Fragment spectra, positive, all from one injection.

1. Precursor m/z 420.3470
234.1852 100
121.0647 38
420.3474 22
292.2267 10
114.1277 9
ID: Best ion formula, uncertain: C26H46NO3+. (p = 0.90). tR 4.0 min.
Fragment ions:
- m/z 420.3474 C26H46NO3+ (precursor)
- m/z 292.2267 C18H30NO2+ (C8H16O lost)
- m/z 234.1852 C15H24NO+ (C11H22O2 lost)
- m/z 121.0647 C8H9O+
- m/z 114.1277 C7H16N+
Structure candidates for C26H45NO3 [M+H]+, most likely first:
- 12-hydroxy-N-[2-(4-hydroxyphenyl)ethyl]octadecanamide, CCCCCCC(O)CCCCCCCCCCC(=O)NCCc1ccc(O)cc1: 0.21
- other: 0.79

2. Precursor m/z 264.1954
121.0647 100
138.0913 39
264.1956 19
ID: Best structure, with high confidence: N-[2-(4-hydroxyphenyl)ethyl]octanamide, CCCCCCCC(=O)NCCc1ccc(O)cc1 (C16H25NO2, [M+H]+). Likely class: Phenols. (p = 0.92). tR 4.0 min.
Fragment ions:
- m/z 264.1956 C16H26NO2+ (precursor)
- m/z 138.0913 C8H12NO+ (C8H14O lost)
- m/z 121.0647 C8H9O+ (C8H17NO lost)
Structure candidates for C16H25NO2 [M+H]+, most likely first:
- N-[2-(4-hydroxyphenyl)ethyl]octanamide, CCCCCCCC(=O)NCCc1ccc(O)cc1: 0.92
- other: 0.08

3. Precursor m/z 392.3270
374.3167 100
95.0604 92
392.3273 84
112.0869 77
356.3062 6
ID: C23H42N3O2+; most likely C23H41N3O2 as [M+H]+. No structure assigned. Likely class: Fatty Acyls. (p = 0.97). tR 4.1 min.
Fragment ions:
- m/z 392.3273 C23H42N3O2+ (precursor)
- m/z 374.3167 C23H40N3O+ (H2O lost)
- m/z 356.3062 C23H38N3+ (2 H2O lost)
- m/z 112.0869 C5H10N3+
- m/z 95.0604 C5H7N2+

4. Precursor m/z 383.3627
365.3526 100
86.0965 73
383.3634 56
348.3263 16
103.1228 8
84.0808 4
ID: Level 3: related to the [M+H]+ ion of 3-hydroxytetradecanoyl cadaverine, CCCCCCCCCCCC(O)CC(=O)NCCCCCN, with +C4H6 (+54.0470 Da). 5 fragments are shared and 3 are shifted. Likely C23H46N2O2, observed as [M+H]+. The scaffold is a hypothesis. tR 4.1 min.
Fragment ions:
- m/z 383.3634 C23H47N2O2+ (precursor)
- m/z 365.3526 C23H45N2O+ (H2O lost)
- m/z 348.3263 C23H42NO+ (H2O + NH3 lost)
- m/z 103.1228 C5H15N2+
- m/z 86.0965 C5H12N+
- m/z 84.0808 C5H10N+

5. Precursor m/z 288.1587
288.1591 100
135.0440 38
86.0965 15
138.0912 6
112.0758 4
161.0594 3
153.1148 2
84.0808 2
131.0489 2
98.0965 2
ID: Neutral formula C17H21NO3 ([M+H]+); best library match Piperanine, SMILES O=C(C=CCCc1ccc2c(c1)OCO2)N1CCCCC1. tR 4.2 min.
Fragment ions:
- m/z 288.1591 C17H22NO3+ (precursor)
- m/z 161.0594 C10H9O2+ (C7H13NO lost)
- m/z 138.0912 C8H12NO+ (*C=CC(=O)N1CCCCC1)
- m/z 135.0440 C8H7O2+ methylenedioxybenzyl or methoxybenzoyl
- m/z 112.0758 C6H10NO+ (*C(=O)N1CCCCC1)
- m/z 98.0965 C6H12N+ (C11H10O3 lost)
- m/z 86.0965 C5H12N+ (*N1CCCCC1)

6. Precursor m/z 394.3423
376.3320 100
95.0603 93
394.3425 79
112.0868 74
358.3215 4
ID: C23H44N3O2+; most likely C23H43N3O2 as [M+H]+. No structure assigned. Likely class: Fatty Acyls. (p = 0.99). tR 4.3 min.
Fragment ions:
- m/z 394.3425 C23H44N3O2+ (precursor)
- m/z 376.3320 C23H42N3O+ (H2O lost)
- m/z 358.3215 C23H40N3+ (2 H2O lost)
- m/z 112.0868 C5H10N3+
- m/z 95.0603 C5H7N2+
Structure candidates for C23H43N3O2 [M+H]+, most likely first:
- CCCCCCC(O)CCCCCCCCCCC(=O)NCCc1c[nH]cn1 (in silico): 0.21
- other: 0.79

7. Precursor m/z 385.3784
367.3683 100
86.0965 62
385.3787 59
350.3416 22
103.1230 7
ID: Level 3: related to the [M+H]+ ion of 3-hydroxylauroyl cadaverine, CCCCCCCCCC(O)CC(=O)NCCCCCN, with +C6H12 (+84.0939 Da). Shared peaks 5, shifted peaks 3. Likely C23H48N2O2, observed as [M+H]+. Most simply C6H12 more (longer chain), position undetermined. The formula is firmer than the structure. tR 4.4 min.
Fragment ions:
- m/z 385.3787 C23H49N2O2+ (precursor)
- m/z 367.3683 C23H47N2O+ (H2O lost)
- m/z 350.3416 C23H44NO+ (H2O + NH3 lost)
- m/z 103.1230 C5H15N2+
- m/z 86.0965 C5H12N+

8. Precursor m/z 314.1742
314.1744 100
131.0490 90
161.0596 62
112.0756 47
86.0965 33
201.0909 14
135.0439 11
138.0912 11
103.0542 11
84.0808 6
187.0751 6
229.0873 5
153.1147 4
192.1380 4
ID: The ion is C19H24NO3+. Likely class: Benzodioxoles. (p = 1.00). tR 4.6 min.
Fragment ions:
- m/z 314.1744 C19H24NO3+ (precursor)
- m/z 201.0909 C13H13O2+ (C6H11NO lost)
- m/z 192.1380 C12H18NO+ (C7H6O2 lost)
- m/z 187.0751 C12H11O2+ (C7H13NO lost)
- m/z 161.0596 C10H9O2+ (C9H15NO lost)
- m/z 138.0912 C8H12NO+ (C11H12O2 lost)
- m/z 135.0439 C8H7O2+ (C11H17NO lost)
- m/z 131.0490 C9H7O+ (C10H17NO2 lost)
- m/z 112.0756 C6H10NO+
- m/z 103.0542 C8H7+
- m/z 86.0965 C5H12N+
- m/z 84.0808 C5H10N+

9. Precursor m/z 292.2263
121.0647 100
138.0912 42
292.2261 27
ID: [M+H]+, C18H29NO2, c1(CCNC(=O)CCCCCCCCC)ccc(O)cc1, N-[2-(4-hydroxyphenyl)ethyl]decanamide [level 2]. (Benzenoids / Phenols). tR 4.7 min.
Fragment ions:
- m/z 292.2261 C18H30NO2+ (precursor)
- m/z 138.0912 C8H12NO+ (*NCCc1ccc(O)cc1)
- m/z 121.0647 C8H9O+ (*CCc1ccc(O)cc1)

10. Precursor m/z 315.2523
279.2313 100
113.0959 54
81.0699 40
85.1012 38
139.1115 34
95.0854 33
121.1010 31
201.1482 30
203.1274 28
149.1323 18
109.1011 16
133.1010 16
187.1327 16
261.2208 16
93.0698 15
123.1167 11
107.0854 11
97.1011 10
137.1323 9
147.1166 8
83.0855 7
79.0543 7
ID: C18H35O4+; most likely C18H34O4 as [M+H]+. No structure assigned. (p = 0.77). tR 4.8 min.
Fragment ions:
- m/z 279.2313 C18H31O2+ (2 H2O lost)
- m/z 261.2208 C18H29O+ (3 H2O lost)
- m/z 203.1274 C10H19O4+ (C8H16 lost)
- m/z 201.1482 C11H21O3+ (C7H14O lost)
- m/z 187.1327 C10H19O3+ (C8H16O lost)
- m/z 149.1323 C11H17+ (C7H18O4 lost)
- m/z 147.1166 C11H15+ (C7H20O4 lost)
- m/z 139.1115 C9H15O+ (C9H20O3 lost)
- m/z 137.1323 C10H17+ (C8H18O4 lost)
- m/z 133.1010 C10H13+ (C8H22O4 lost)
- m/z 123.1167 C9H15+ (C9H20O4 lost)
- m/z 121.1010 C9H13+ (C9H22O4 lost)
- m/z 113.0959 C7H13O+
- m/z 109.1011 C8H13+
- m/z 107.0854 C8H11+
- m/z 97.1011 C7H13+
- m/z 95.0854 C7H11+
- m/z 93.0698 C7H9+
- m/z 85.1012 C6H13+
- m/z 83.0855 C6H11+
- m/z 81.0699 C6H9+
- m/z 79.0543 C6H7+
Structure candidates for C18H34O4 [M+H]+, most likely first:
- 18-hydroxy-(9,10)-epoxy-octadecanoate, O=C(O)CCCCCCCC1OC1CCCCCCCCO: 0.10
- other: 0.90

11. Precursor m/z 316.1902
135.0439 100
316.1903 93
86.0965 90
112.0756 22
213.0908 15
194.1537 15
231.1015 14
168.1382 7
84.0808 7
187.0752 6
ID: Formula C19H25NO3, ion [M+H]+. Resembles piperettine (O=C(CCCCC=Cc1ccc2c(c1)OCO2)N1CCCCC1) but not peak for peak; possibly an isomer. Belongs to Benzodioxoles. tR 4.8 min.
Fragment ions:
- m/z 316.1903 C19H26NO3+ (precursor)
- m/z 231.1015 C14H15O3+ (C5H11N lost)
- m/z 213.0908 C14H13O2+ (C5H13NO lost)
- m/z 194.1537 C12H20NO+ (C7H6O2 lost)
- m/z 187.0752 C12H11O2+ (C7H15NO lost)
- m/z 135.0439 C8H7O2+ (C11H19NO lost)
- m/z 112.0756 C6H10NO+
- m/z 86.0965 C5H12N+
- m/z 84.0808 C5H10N+

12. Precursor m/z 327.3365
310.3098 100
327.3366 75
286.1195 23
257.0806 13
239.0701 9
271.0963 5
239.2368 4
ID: C20H43N2O+; most likely C20H42N2O as [M+H]+. No structure assigned. Likely class: Fatty Acyls. (p = 1.00). tR 5.0 min.
Fragment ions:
- m/z 327.3366 C20H43N2O+ (precursor)
- m/z 310.3098 C20H40NO+ (NH3 lost)
- m/z 239.2368 C16H31O+ (C4H12N2 lost)
Structure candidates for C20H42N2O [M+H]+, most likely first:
- palmitoylputrescine, CCCCCCCCCCCCCCCC(=O)NCCCCN: 0.30
- other: 0.70

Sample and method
Source: Homo sapiens
Mass spectrometer: Q Exactive
Material: tooth powder
Extract: methanol-water (1:1)
Clinical group: no disease reported
Method: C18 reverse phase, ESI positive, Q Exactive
Data set: phase2 1000 teeth
